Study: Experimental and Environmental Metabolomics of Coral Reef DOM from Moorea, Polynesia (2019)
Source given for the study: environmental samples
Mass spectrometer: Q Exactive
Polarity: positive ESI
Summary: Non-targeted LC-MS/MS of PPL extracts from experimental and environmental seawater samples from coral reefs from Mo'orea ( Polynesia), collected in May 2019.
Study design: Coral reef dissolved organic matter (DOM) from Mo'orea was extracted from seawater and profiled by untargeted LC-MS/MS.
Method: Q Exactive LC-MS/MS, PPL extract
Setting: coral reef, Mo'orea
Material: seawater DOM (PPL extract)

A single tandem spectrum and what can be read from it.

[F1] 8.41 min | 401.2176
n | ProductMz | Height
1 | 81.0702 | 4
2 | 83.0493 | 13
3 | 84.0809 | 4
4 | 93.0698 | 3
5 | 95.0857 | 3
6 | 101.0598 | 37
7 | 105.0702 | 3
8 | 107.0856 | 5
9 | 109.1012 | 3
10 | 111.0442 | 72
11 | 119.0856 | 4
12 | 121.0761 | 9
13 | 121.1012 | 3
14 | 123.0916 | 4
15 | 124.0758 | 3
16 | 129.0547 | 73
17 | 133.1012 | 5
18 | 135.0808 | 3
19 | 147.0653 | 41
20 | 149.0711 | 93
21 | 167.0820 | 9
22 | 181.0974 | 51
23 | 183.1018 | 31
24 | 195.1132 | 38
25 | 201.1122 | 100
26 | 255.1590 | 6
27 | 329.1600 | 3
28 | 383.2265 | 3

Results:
F1 (401.2176): Composition C20H33O8+; not identified further.
Assigned peaks: 81.0702 = C6H9+; 83.0493 = C5H7O+; 101.0598 = C5H9O2+; 107.0856 = C8H11+; 111.0442 = C6H7O2+; 129.0547 = C6H9O3+; 133.1012 = C10H13+; 147.0653 = C6H11O4+; 183.1018 = C10H15O3+; 201.1122 = C10H17O4+; 255.1590 = C14H23O4+
